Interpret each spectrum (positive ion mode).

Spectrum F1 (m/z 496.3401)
strong (>30%): 104.107 [C5H14NO+] 184.074 [C5H15NO4P+]
medium (5-30%): 86.097 [C5H12N+] 125.000 [C2H6O4P+] 478.330 [C24H49NO6P+ (loss of H2O)] 496.341 [C24H51NO7P+ precursor]
weak (<5%): 313.274
Result: Fragments are those of a lysophosphatidylcholine. Mass fits LPC 16:0, C24H50NO7P, as [M+H]+. RT = 10.3 min

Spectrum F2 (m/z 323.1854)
strong (>30%): 263.165 [C16H23O3+ (loss of C2H4O2)] 291.160 [C17H23O4+ (loss of CH4O)] 323.186 [C18H27O5+ precursor]
medium (5-30%): 115.039 [C5H7O3+] 161.096 [C11H13O+ (loss of C7H14O4)] 179.107 [C11H15O2+ (loss of C7H12O3)] 207.102 [C12H15O3+ (loss of C6H12O2)] 231.138 [C15H19O2+ (loss of C3H8O3)] 239.127 245.154 [C16H21O2+ (loss of C2H6O3)] 305.176 [C18H25O4+ (loss of H2O)]
weak (<5%): 87.044 [C4H7O2+] 91.054 93.070 95.086 [C7H11+] 109.065 109.101 119.086 121.101 [C9H13+] 123.081 133.065 133.101 [C10H13+ (loss of C8H14O5)] 145.102 147.117 157.101 159.117 165.092 171.117 175.112 185.132 189.091 209.154 [C13H21O2+ (loss of C5H6O3)] 217.159 [C15H21O+ (loss of C3H6O4)] 249.149 287.166 305.211
Result: Ion C18H27O5+, likely [M+H]+ of C18H26O5; structure open. RT = 10.2 min

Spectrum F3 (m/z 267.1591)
strong (>30%): 123.081 [C8H11O+ (loss of C7H12O3)] 179.143 [C12H19O+ (loss of C3H4O3)] 267.159 [C15H23O4+ precursor]
medium (5-30%): 81.070 [C6H9+ (loss of C9H14O4)] 83.086 [C6H11+ (loss of C9H12O4)] 95.086 [C7H11+ (loss of C8H12O4)] 97.065 [C6H9O+ (loss of C9H14O3)] 109.065 [C7H9O+ (loss of C8H14O3)] 109.101 [C8H13+ (loss of C7H10O4)] 121.101 [C9H13+ (loss of C6H10O4)] 123.117 [C9H15+ (loss of C6H8O4)] 135.117 [C10H15+ (loss of C5H8O4)] 137.096 [C9H13O+ (loss of C6H10O3)] 137.133 [C10H17+ (loss of C5H6O4)] 141.091 [C8H13O2+ (loss of C7H10O2)] 151.076 [C9H11O2+ (loss of C6H12O2)] 151.148 [C11H19+ (loss of C4H4O4)] 155.107 [C9H15O2+ (loss of C6H8O2)] 161.133 [C12H17+ (loss of C3H6O4)] 165.128 [C11H17O+ (loss of C4H6O3)] 169.086 [C9H13O3+ (loss of C6H10O)] 183.102 [C10H15O3+ (loss of C5H8O)] 189.127 [C13H17O+ (loss of C2H6O3)] 193.122 [C12H17O2+ (loss of C3H6O2)] 207.138 [C13H19O2+ (loss of C2H4O2)] 211.170 [C13H23O2+ (loss of C2O2)] 239.164 [C14H23O3+ (loss of CO)]
weak (<5%): 85.065 107.086 [C8H11+ (loss of C7H12O4)] 119.086 [C9H11+ (loss of C6H12O4)] 133.101 [C10H13+ (loss of C5H10O4)] 147.117 [C11H15+ (loss of C4H8O4)] 165.091 235.133 235.170 249.185
Result: The ion is C15H23O4+. RT = 10.2 min

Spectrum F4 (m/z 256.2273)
strong (>30%): 81.070 [C6H9+ (loss of C9H21NO2)] 83.086 [C6H11+ (loss of C9H19NO2)] 95.086 [C7H11+ (loss of C8H19NO2)] 97.101 [C7H13+ (loss of C8H17NO2)] 109.101 [C8H13+ (loss of C7H17NO2)] 111.117 [C8H15+ (loss of C7H15NO2)] 121.101 [C9H13+ (loss of C6H17NO2)] 203.180 [C15H23+ (loss of 2 H2O + NH3)] 221.190 [C15H25O+ (loss of H2O + NH3)]
medium (5-30%): 79.055 [C6H7+ (loss of C9H23NO2)] 85.065 [C5H9O+ (loss of C10H21NO)] 91.054 [C7H7+ (loss of C8H23NO2)] 93.070 [C7H9+ (loss of C8H21NO2)] 97.065 [C6H9O+ (loss of C9H21NO)] 99.081 [C6H11O+ (loss of C9H19NO)] 105.070 [C8H9+ (loss of C7H21NO2)] 107.085 [C8H11+ (loss of C7H19NO2)] 111.081 [C7H11O+ (loss of C8H19NO)] 119.086 [C9H11+ (loss of C6H19NO2)] 123.081 [C8H11O+ (loss of C7H19NO)] 123.117 [C9H15+ (loss of C6H15NO2)] 125.096 [C8H13O+ (loss of C7H17NO)] 125.132 [C9H17+ (loss of C6H13NO2)] 133.101 [C10H13+ (loss of C5H17NO2)] 135.117 [C10H15+ (loss of C5H15NO2)] 137.096 [C9H13O+ (loss of C6H17NO)] 137.132 [C10H17+ (loss of C5H13NO2)] 139.112 [C9H15O+ (loss of C6H15NO)] 147.117 151.112 161.132 [C12H17+ (loss of C3H13NO2)] 165.127 175.148 [C13H19+ (loss of C2H11NO2)] 179.180 [C13H23+ (loss of C2H7NO2)] 239.200 [C15H27O2+ (loss of NH3)] 256.228 [C15H30NO2+ precursor]
Result: The ion is C15H30NO2+. RT = 10.2 min

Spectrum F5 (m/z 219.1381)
strong (>30%): 121.065 [C8H9O+ (loss of C6H10O)] 135.081 [C9H11O+ (loss of C5H8O)] 219.140 [C14H19O2+ precursor]
medium (5-30%): 81.070 [C6H9+ (loss of C8H10O2)] 82.945 93.070 [C7H9+ (loss of C7H10O2)] 95.086 [C7H11+ (loss of C7H8O2)] 97.065 [C6H9O+ (loss of C8H10O)] 105.070 [C8H9+ (loss of C6H10O2)] 107.086 [C8H11+ (loss of C6H8O2)] 109.065 [C7H9O+ (loss of C7H10O)] 109.101 [C8H13+ (loss of C6H6O2)] 119.086 [C9H11+ (loss of C5H8O2)] 121.101 [C9H13+ (loss of C5H6O2)] 123.081 [C8H11O+ (loss of C6H8O)] 123.117 [C9H15+ (loss of C5H4O2)] 131.086 [C10H11+ (loss of C4H8O2)] 133.101 [C10H13+ (loss of C4H6O2)] 135.117 [C10H15+ (loss of C4H4O2)] 145.102 [C11H13+ (loss of C3H6O2)] 147.116 [C11H15+ (loss of C3H4O2)] 149.096 [C10H13O+ (loss of C4H6O)] 159.080 [C11H11O+ (loss of C3H8O)] 159.116 [C12H15+ (loss of C2H4O2)] 161.133 [C12H17+ (loss of C2H2O2)] 163.076 [C10H11O2+ (loss of C4H8)] 163.112 [C11H15O+ (loss of C3H4O)] 173.096 [C12H13O+ (loss of C2H6O)] 173.133 [C13H17+ (loss of CH2O2)] 175.149 [C13H19+ (loss of CO2)] 177.091 [C11H13O2+ (loss of C3H6)] 177.128 [C12H17O+ (loss of C2H2O)] 201.091 201.128 [C14H17O+ (loss of H2O)] 201.165 203.143
Result: The ion is C14H19O2+. RT = 10.3 min

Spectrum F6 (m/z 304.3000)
strong (>30%): 91.054 [C7H7+] 304.300 [C21H38N+ precursor]
medium (5-30%): 212.238 [C14H30N+ (loss of C7H8)]
weak (<5%): 80.050 81.070
Result: Benzododecinium, CCCCCCCCCCCC[N+](C)(C)Cc1ccccc1 or a close isomer (C21H38N, [M]+). RT = 10.2 min.
Possible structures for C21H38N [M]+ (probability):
  Benzododecinium, CCCCCCCCCCCC[N+](C)(C)Cc1ccccc1: 0.97
  something else: 0.03

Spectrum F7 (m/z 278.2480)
strong (>30%): 81.070 [C6H9+ (loss of C12H23NO)] 93.070 [C7H9+ (loss of C11H23NO)] 95.086 [C7H11+ (loss of C11H21NO)] 107.086 [C8H11+ (loss of C10H21NO)] 109.101 [C8H13+ (loss of C10H19NO)] 121.101 [C9H13+ (loss of C9H19NO)] 123.117 [C9H15+ (loss of C9H17NO)] 135.117 [C10H15+ (loss of C8H17NO)] 222.121 243.211 [C18H27+ (loss of H2O + NH3)] 261.222 [C18H29O+ (loss of NH3)] 278.248 [C18H32NO+ precursor]
medium (5-30%): 79.055 [C6H7+ (loss of C12H25NO)] 83.086 [C6H11+ (loss of C12H21NO)] 91.054 [C7H7+ (loss of C11H25NO)] 97.101 [C7H13+ (loss of C11H19NO)] 105.034 [C7H5O+ (loss of C11H27N)] 105.070 [C8H9+ (loss of C10H23NO)] 119.086 [C9H11+ (loss of C9H21NO)] 131.086 [C10H11+ (loss of C8H21NO)] 133.101 [C10H13+ (loss of C8H19NO)] 137.133 [C10H17+ (loss of C8H15NO)] 145.101 [C11H13+ (loss of C7H19NO)] 147.117 [C11H15+ (loss of C7H17NO)] 149.133 [C11H17+ (loss of C7H15NO)] 153.127 [C10H17O+ (loss of C8H15N)] 159.117 161.133 [C12H17+ (loss of C6H15NO)] 163.148 [C12H19+ (loss of C6H13NO)] 173.132 177.164 [C13H21+ (loss of C5H11NO)] 181.050 187.149 221.117 237.111 237.176
Result: The ion is C18H32NO+. RT = 10.3 min

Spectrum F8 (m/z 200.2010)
strong (>30%): 200.201 [C12H26NO+ precursor]
medium (5-30%): 88.076 [C4H10NO+ (loss of C8H16)] 102.091 [C5H12NO+ (loss of C7H14)]
weak (<5%): 76.019 81.070 [C6H9+ (loss of C6H17NO)] 83.030 83.086 [C6H11+ (loss of C6H15NO)] 85.065 [C5H9O+ (loss of C7H17N)] 90.977 95.085 [C7H11+ (loss of C5H15NO)] 100.076 [C5H10NO+ (loss of C7H16)] 116.107 [C6H14NO+ (loss of C6H12)] 117.960 128.950 135.971 158.105
Result: Ion C12H26NO+, likely [M+H]+ of C12H25NO; structure open. RT = 10.2 min.
Possible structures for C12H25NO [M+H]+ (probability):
  Dodecanamide, CCCCCCCCCCCC(N)=O: 0.44
  N,N-Dimethyldecanamide, CCCCCCCCCC(=O)N(C)C: 0.05
  something else: 0.51

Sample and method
Source given for the study: environmental samples
Acquired on: Q Exactive
Sample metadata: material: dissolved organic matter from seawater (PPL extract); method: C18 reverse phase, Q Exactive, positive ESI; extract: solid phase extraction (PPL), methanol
Dataset: Lab ETNP 2017 and 2018
MassIVE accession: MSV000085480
